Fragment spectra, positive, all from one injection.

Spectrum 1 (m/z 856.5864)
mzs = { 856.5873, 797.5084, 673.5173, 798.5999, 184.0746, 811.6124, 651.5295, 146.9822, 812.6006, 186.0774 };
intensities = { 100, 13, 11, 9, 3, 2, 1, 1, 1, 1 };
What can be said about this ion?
Ion C48H84NNaO8P+, likely [M+Na]+ of C48H84NO8P; structure open. Likely class: Glycerophospholipids. (p = 0.91). Retention 6.9 min.
Annotated peaks: m/z 856.5873 precursor; m/z 797.5084 C45H75NaO8P+ (C3H9N lost); m/z 146.9822 C2H5NaO4P+

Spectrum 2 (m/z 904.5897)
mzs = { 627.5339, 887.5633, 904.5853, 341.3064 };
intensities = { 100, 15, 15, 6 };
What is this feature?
Ion C47H87NO13P+, likely [M+NH4]+ of C47H83O13P; structure open. Likely class: Glycerophospholipids. (p = 0.99). Retention 6.0 min.
Annotated peaks: m/z 904.5853 precursor; m/z 887.5633 C47H84O13P+ (NH3 lost); m/z 627.5339 C41H71O4+; m/z 341.3064 C21H41O3+

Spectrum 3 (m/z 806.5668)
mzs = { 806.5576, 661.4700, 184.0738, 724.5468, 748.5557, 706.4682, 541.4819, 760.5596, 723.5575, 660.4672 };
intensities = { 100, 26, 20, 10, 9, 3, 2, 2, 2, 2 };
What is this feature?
phosphatidylcholine; PC 38:6; C46H80NO8P; [M+H]+. Retention 5.4 min.
Annotated peaks: m/z 724.5468 C45H75NO4P+ (CH6O4 lost); m/z 541.4819 C33H65O5+; m/z 184.0738 C5H15NO4P+

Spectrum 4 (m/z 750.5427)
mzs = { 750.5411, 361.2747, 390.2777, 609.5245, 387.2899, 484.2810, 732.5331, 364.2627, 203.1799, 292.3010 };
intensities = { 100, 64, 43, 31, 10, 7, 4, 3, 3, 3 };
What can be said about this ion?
Ion C43H77NO7P+, likely [M+H]+ of C43H76NO7P; structure open. Likely class: Glycerophospholipids. (p = 0.99). Retention 6.8 min.
Annotated peaks: m/z 750.5411 precursor; m/z 732.5331 C43H75NO6P+ (H2O lost); m/z 609.5245 C41H69O3+ (C2H8NO4P lost); m/z 484.2810 C25H43NO6P+; m/z 387.2899 C25H39O3+; m/z 361.2747 C23H37O3+; m/z 292.3010 C20H38N+; m/z 203.1799 C15H23+

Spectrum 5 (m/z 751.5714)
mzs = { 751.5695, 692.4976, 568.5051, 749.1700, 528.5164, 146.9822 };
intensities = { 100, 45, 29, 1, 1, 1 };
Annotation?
Lipid SM 36:2;O2 (C41H81N2O6P, [M+Na]+); chains and positions are not fixed. (p = 1.00). Retention 6.1 min.
Annotated peaks: m/z 751.5695 precursor; m/z 692.4976 C38H72NNaO6P+ (C3H9N lost)

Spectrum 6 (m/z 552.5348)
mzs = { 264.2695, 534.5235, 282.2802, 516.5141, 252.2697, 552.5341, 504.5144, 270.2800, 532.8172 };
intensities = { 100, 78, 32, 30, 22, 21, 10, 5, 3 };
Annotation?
[M+H]+ of Cer 18:1;O2/17:0, C35H69NO3 (rule-based lipid annotation). Retention 7.2 min.
Annotated peaks: m/z 552.5341 precursor; m/z 534.5235 C35H68NO2+ (H2O lost); m/z 516.5141 C35H66NO+ (2 H2O lost); m/z 504.5144 C34H66NO+ (CH4O2 lost); m/z 282.2802 C18H36NO+; m/z 270.2800 C17H36NO+; m/z 264.2695 C18H34N+; m/z 252.2697 C17H34N+

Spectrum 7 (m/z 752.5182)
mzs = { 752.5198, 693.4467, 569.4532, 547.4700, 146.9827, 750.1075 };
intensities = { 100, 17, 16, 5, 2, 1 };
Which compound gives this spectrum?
Ion C40H76NNaO8P+, likely [M+Na]+ of C40H76NO8P; structure open. Likely class: Glycerophospholipids. (p = 0.98). Retention 5.7 min.
Annotated peaks: m/z 752.5198 precursor; m/z 693.4467 C37H67NaO8P+ (C3H9N lost); m/z 146.9827 C2H5NaO4P+

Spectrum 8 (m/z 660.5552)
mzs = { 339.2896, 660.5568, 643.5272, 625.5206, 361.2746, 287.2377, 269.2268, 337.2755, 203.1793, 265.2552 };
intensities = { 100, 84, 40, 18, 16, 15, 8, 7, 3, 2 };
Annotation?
Lipid: DG 18:1_20:4 (C41H70O5, [M+NH4]+). Retention 7.7 min.
Annotated peaks: m/z 660.5568 precursor; m/z 643.5272 C41H71O5+ (NH3 lost); m/z 625.5206 C41H69O4+ (H2O + NH3 lost); m/z 361.2746 C23H37O3+; m/z 339.2896 C21H39O3+; m/z 337.2755 C21H37O3+; m/z 287.2377 C20H31O+; m/z 269.2268 C20H29+

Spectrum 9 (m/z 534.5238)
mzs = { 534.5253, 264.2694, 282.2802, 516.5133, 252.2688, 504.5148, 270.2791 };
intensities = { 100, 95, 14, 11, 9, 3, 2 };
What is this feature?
Composition C35H68NO2+; not identified further. Likely class: Sphingolipids. (p = 1.00). Retention 7.2 min.
Annotated peaks: m/z 534.5253 precursor; m/z 516.5133 C35H66NO+ (H2O lost); m/z 282.2802 C18H36NO+; m/z 264.2694 C18H34N+; m/z 252.2688 C17H34N+

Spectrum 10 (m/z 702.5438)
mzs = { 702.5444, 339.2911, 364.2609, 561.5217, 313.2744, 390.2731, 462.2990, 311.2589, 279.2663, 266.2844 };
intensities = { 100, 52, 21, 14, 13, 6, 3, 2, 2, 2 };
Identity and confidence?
Ion C39H77NO7P+, likely [M+H]+ of C39H76NO7P; structure open. Likely class: Glycerophospholipids. (p = 1.00). Retention 7.2 min.
Annotated peaks: m/z 702.5444 precursor; m/z 462.2990 C23H45NO6P+; m/z 364.2609 C18H39NO4P+; m/z 339.2911 C21H39O3+; m/z 313.2744 C19H37O3+; m/z 311.2589 C19H35O3+

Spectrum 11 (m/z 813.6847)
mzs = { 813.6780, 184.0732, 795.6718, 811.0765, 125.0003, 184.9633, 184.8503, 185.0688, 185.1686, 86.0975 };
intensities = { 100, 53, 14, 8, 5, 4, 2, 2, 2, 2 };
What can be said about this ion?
[M+H]+ of SM 42:2;O2, C47H93N2O6P (rule-based lipid annotation). Retention 7.7 min.
Annotated peaks: m/z 813.6780 precursor; m/z 795.6718 C47H92N2O5P+ (H2O lost); m/z 184.0732 C5H15NO4P+; m/z 125.0003 C2H6O4P+

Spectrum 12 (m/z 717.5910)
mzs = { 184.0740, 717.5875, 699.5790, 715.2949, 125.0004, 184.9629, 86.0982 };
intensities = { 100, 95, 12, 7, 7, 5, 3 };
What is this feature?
Lipid: SM 35:1;O2 (C40H81N2O6P, [M+H]+). Retention 6.2 min.
Annotated peaks: m/z 717.5875 precursor; m/z 699.5790 C40H80N2O5P+ (H2O lost); m/z 184.0740 C5H15NO4P+; m/z 125.0004 C2H6O4P+

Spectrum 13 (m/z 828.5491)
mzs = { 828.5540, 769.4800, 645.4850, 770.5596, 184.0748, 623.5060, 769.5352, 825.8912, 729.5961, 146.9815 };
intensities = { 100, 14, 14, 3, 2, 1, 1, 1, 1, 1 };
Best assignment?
Ion C46H80NNaO8P+, likely [M+Na]+ of C46H80NO8P; structure open. Likely class: Glycerophospholipids. (p = 0.92). Retention 6.0 min.
Annotated peaks: m/z 828.5540 precursor; m/z 769.4800 C43H71NaO8P+ (C3H9N lost)

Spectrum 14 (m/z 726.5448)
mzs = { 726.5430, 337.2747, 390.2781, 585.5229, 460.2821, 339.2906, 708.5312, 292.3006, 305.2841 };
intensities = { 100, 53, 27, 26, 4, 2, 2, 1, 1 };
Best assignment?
Lipid PE O-36:4 (C41H76NO7P, [M+H]+); chains and positions are not fixed. (p = 0.99). Retention 6.9 min.
Annotated peaks: m/z 726.5430 precursor; m/z 585.5229 C39H69O3+ (C2H8NO4P lost); m/z 460.2821 C23H43NO6P+; m/z 337.2747 C21H37O3+

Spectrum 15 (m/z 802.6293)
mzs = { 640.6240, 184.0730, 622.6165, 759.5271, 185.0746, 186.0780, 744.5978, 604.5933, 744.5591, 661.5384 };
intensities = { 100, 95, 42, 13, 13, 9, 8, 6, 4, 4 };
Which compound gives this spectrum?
PC 37:1, C45H88NO8P, [M+H]+; phosphatidylcholine by its class-specific fragments. Retention 7.7 min.
Annotated peaks: m/z 744.5591 C41H79NO8P+ (C4H10 lost); m/z 640.6240 C40H82NO4+ (C5H7O4P lost); m/z 622.6165 C40H80NO3+ (C5H9O5P lost); m/z 184.0730 C5H15NO4P+

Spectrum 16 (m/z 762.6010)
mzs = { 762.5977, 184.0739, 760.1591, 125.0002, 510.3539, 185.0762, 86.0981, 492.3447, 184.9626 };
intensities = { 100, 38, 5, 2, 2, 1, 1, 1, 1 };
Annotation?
Lipid: PC 34:0 (C42H84NO8P, [M+H]+). Retention 7.2 min.
Annotated peaks: m/z 762.5977 precursor; m/z 510.3539 C25H53NO7P+; m/z 184.0739 C5H15NO4P+; m/z 125.0002 C2H6O4P+

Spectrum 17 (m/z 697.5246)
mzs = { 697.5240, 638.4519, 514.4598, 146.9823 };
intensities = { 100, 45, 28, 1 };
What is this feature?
Lipid SM 32:1;O2 (C37H75N2O6P, [M+Na]+); chains and positions are not fixed. (p = 0.97). Retention 5.2 min.
Annotated peaks: m/z 697.5240 precursor; m/z 638.4519 C34H66NNaO6P+ (C3H9N lost); m/z 514.4598 C32H61NNaO2+ (C5H14NO4P lost)

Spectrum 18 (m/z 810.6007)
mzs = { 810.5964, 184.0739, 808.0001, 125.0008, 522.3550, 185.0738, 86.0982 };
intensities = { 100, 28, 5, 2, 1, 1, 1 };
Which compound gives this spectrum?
Fragments are those of a phosphatidylcholine. Mass fits PC 38:4, C46H84NO8P, as [M+H]+. Retention 6.6 min.
Annotated peaks: m/z 810.5964 precursor; m/z 522.3550 C26H53NO7P+; m/z 184.0739 C5H15NO4P+; m/z 125.0008 C2H6O4P+

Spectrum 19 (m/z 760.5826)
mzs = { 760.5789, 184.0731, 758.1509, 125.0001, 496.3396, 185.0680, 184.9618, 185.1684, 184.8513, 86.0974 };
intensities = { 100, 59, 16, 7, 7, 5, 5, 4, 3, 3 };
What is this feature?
Lipid: PC 34:1 (C42H82NO8P, [M+H]+). Retention 6.7 min.
Annotated peaks: m/z 760.5789 precursor; m/z 496.3396 C24H51NO7P+; m/z 184.0731 C5H15NO4P+; m/z 125.0001 C2H6O4P+; m/z 86.0974 C5H12N+

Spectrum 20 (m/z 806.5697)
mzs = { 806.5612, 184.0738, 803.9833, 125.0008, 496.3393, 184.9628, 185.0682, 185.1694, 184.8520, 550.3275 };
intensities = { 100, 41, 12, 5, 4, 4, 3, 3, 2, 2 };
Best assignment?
Fragments are those of a phosphatidylcholine. Mass fits PC 38:6, C46H80NO8P, as [M+H]+. Retention 6.2 min.
Annotated peaks: m/z 550.3275 C30H49NO6P+; m/z 496.3393 C24H51NO7P+; m/z 184.0738 C5H15NO4P+; m/z 125.0008 C2H6O4P+

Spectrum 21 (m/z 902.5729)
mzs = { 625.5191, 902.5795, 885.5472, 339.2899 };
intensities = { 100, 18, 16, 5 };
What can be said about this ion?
Ion C47H85NO13P+, likely [M+NH4]+ of C47H81O13P; structure open. Likely class: Glycerophospholipids. (p = 1.00). Retention 5.4 min.
Annotated peaks: m/z 902.5795 precursor; m/z 885.5472 C47H82O13P+ (NH3 lost); m/z 339.2899 C21H39O3+

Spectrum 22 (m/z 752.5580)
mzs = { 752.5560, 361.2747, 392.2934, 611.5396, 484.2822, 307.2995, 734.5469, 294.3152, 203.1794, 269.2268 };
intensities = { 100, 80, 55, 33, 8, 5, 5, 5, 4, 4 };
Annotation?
Lipid PE O-38:5 (C43H78NO7P, [M+H]+); chains and positions are not fixed. (p = 0.99). Retention 7.4 min.
Annotated peaks: m/z 752.5560 precursor; m/z 734.5469 C43H77NO6P+ (H2O lost); m/z 611.5396 C41H71O3+ (C2H8NO4P lost); m/z 484.2822 C25H43NO6P+; m/z 361.2747 C23H37O3+; m/z 307.2995 C21H39O+; m/z 294.3152 C20H40N+; m/z 269.2268 C20H29+; m/z 203.1794 C15H23+

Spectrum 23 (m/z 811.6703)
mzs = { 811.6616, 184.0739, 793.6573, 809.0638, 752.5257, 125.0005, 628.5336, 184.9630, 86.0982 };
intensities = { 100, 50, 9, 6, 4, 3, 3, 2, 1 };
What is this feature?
sphingomyelin; SM 42:3;O2; C47H91N2O6P; [M+H]+. Retention 7.3 min.
Annotated peaks: m/z 811.6616 precursor; m/z 793.6573 C47H90N2O5P+ (H2O lost); m/z 184.0739 C5H15NO4P+; m/z 125.0005 C2H6O4P+

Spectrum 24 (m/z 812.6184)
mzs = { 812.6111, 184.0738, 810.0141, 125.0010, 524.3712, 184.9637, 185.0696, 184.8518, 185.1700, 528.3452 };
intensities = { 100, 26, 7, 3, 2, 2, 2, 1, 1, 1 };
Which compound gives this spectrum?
Fragments are those of a phosphatidylcholine. Mass fits PC 38:3, C46H86NO8P, as [M+H]+. Retention 7.1 min.
Annotated peaks: m/z 812.6111 precursor; m/z 528.3452 C28H51NO6P+; m/z 524.3712 C26H55NO7P+; m/z 184.0738 C5H15NO4P+; m/z 125.0010 C2H6O4P+

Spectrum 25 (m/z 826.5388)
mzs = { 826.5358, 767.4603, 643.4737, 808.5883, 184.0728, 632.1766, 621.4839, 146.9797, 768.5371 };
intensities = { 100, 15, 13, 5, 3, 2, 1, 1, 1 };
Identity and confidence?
Ion C46H78NNaO8P+, likely [M+Na]+ of C46H78NO8P; structure open. Likely class: Glycerophospholipids. (p = 0.99). Retention 5.7 min.
Annotated peaks: m/z 826.5358 precursor; m/z 767.4603 C43H69NaO8P+ (C3H9N lost)

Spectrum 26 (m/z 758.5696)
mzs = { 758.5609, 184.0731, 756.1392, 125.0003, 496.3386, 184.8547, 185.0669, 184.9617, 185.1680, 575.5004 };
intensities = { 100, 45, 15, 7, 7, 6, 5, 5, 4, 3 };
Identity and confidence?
Lipid: PC 34:2 (C42H80NO8P, [M+H]+). Retention 6.3 min.
Annotated peaks: m/z 496.3386 C24H51NO7P+; m/z 184.0731 C5H15NO4P+; m/z 125.0003 C2H6O4P+

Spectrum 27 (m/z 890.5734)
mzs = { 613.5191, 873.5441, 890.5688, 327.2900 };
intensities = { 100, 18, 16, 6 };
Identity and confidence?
Ion C46H85NO13P+, likely [M+NH4]+ of C46H81O13P; structure open. Likely class: Glycerophospholipids. (p = 0.99). Retention 5.6 min.
Annotated peaks: m/z 890.5688 precursor; m/z 613.5191 C40H69O4+; m/z 327.2900 C20H39O3+

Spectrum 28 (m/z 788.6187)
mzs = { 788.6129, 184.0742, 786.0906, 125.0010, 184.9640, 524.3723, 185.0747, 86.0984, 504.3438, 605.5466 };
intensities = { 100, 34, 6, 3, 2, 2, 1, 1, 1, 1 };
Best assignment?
[M+H]+ of PC 36:1, C44H86NO8P (rule-based lipid annotation). Retention 7.3 min.
Annotated peaks: m/z 788.6129 precursor; m/z 524.3723 C26H55NO7P+; m/z 184.0742 C5H15NO4P+; m/z 125.0010 C2H6O4P+

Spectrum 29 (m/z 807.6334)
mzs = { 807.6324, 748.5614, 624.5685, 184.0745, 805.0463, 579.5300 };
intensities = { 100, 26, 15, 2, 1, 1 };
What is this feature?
Lipid SM 40:2;O2 (C45H89N2O6P, [M+Na]+); chains and positions are not fixed. (p = 0.99). Retention 7.3 min.
Annotated peaks: m/z 807.6324 precursor; m/z 748.5614 C42H80NNaO6P+ (C3H9N lost)

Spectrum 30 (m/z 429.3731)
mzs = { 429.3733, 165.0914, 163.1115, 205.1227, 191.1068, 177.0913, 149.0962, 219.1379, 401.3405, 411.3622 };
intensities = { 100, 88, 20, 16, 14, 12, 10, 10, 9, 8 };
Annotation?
Composition C29H49O2+; not identified further. Likely class: Prenol lipids. (p = 0.99). Retention 5.6 min.
Annotated peaks: m/z 429.3733 precursor; m/z 411.3622 C29H47O+ (H2O lost); m/z 401.3405 C27H45O2+ (C2H4 lost); m/z 219.1379 C14H19O2+; m/z 205.1227 C13H17O2+; m/z 191.1068 C12H15O2+; m/z 177.0913 C11H13O2+; m/z 165.0914 C10H13O2+; m/z 163.1115 C11H15O+; m/z 149.0962 C10H13O+

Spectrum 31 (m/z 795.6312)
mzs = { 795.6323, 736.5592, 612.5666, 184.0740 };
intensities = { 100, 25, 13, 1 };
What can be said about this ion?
Ion C44H89N2NaO6P+, likely [M+Na]+ of C44H89N2O6P; structure open. Likely class: Sphingolipids. (p = 0.95). Retention 7.6 min.
Annotated peaks: m/z 795.6323 precursor; m/z 736.5592 C41H80NNaO6P+ (C3H9N lost)

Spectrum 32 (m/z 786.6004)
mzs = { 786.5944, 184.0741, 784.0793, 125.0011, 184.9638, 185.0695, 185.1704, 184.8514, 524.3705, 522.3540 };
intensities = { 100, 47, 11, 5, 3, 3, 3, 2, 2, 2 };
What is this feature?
Level 3: PC 36:2 | C44H84NO8P | [M+H]+. Only the total of carbons and double bonds is known. Retention 6.9 min.
Annotated peaks: m/z 786.5944 precursor; m/z 524.3705 C26H55NO7P+; m/z 522.3540 C26H53NO7P+; m/z 184.0741 C5H15NO4P+; m/z 125.0011 C2H6O4P+

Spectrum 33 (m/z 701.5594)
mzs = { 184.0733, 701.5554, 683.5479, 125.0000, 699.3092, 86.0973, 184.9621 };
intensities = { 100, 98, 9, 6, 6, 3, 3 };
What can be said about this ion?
SM 34:2;O2, C39H77N2O6P, [M+H]+; sphingomyelin by its class-specific fragments. Sum composition; the individual chains are not resolved. Retention 5.3 min.
Annotated peaks: m/z 701.5554 precursor; m/z 683.5479 C39H76N2O5P+ (H2O lost); m/z 184.0733 C5H15NO4P+; m/z 125.0000 C2H6O4P+

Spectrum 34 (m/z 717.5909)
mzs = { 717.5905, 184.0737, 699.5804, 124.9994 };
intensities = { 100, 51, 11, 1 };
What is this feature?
SM 35:1;O2, C40H81N2O6P, [M+H]+; sphingomyelin by its class-specific fragments. Retention 5.8 min.
Annotated peaks: m/z 717.5905 precursor; m/z 699.5804 C40H80N2O5P+ (H2O lost); m/z 184.0737 C5H15NO4P+

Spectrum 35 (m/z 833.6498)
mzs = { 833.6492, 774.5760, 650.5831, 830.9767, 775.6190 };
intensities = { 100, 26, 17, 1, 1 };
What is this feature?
Lipid SM 42:3;O2 (C47H91N2O6P, [M+Na]+); chains and positions are not fixed. (p = 1.00). Retention 7.4 min.
Annotated peaks: m/z 833.6492 precursor; m/z 774.5760 C44H82NNaO6P+ (C3H9N lost)

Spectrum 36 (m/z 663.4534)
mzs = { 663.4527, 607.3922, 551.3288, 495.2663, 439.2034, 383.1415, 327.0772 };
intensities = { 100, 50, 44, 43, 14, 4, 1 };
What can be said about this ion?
[M+H]+ of Tris(2,4-di-tert-butylphenyl)phosphate (C42H63O4P); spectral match. CC(C)(C)c1ccc(OP(=O)(Oc2ccc(C(C)(C)C)cc2C(C)(C)C)Oc2ccc(C(C)(C)C)cc2C(C)(C)C)c(C(C)(C)C)c1. Belongs to Organic acids and derivatives / Organic phosphoric acids and derivatives. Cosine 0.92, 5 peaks. Retention 7.7 min.
Annotated peaks: m/z 663.4527 precursor; m/z 607.3922 C38H56O4P+ (C4H8 lost); m/z 551.3288 C34H48O4P+ (C8H16 lost); m/z 495.2663 C30H40O4P+ (C12H24 lost); m/z 439.2034 C26H32O4P+; m/z 383.1415 C22H24O4P+

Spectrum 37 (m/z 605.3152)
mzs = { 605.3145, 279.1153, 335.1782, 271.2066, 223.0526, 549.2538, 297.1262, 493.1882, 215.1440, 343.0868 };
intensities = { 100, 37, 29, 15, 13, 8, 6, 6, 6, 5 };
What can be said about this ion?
Level 3: C33H50O6P2 | [M+H]+ | Bis (2,4-di-tert-butylphenyl) pentaerythritol diphosphite or isomer | CC(C)(C)c1ccc(OP2OCC3(CO2)COP(Oc2ccc(C(C)(C)C)cc2C(C)(C)C)OC3)c(C(C)(C)C)c1. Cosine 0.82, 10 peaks. Retention 7.4 min.
Annotated peaks: m/z 605.3145 precursor; m/z 335.1782 C19H28O3P+; m/z 279.1153 C15H20O3P+; m/z 271.2066 C19H27O+; m/z 223.0526 C11H12O3P+; m/z 215.1440 C15H19O+

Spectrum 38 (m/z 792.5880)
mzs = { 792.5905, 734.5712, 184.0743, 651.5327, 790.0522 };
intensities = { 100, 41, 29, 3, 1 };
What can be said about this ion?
Lipid: PC O-38:6 (C46H82NO7P, [M+H]+). Retention 6.6 min.
Annotated peaks: m/z 792.5905 precursor; m/z 184.0743 C5H15NO4P+

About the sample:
Sample origin: Homo sapiens
This injection: material: blood plasma; treatment: electroconvulsive therapy; time: baseline before first ECT; method: QTOF positive mode; clinical group: treatment-resistant depression
Project: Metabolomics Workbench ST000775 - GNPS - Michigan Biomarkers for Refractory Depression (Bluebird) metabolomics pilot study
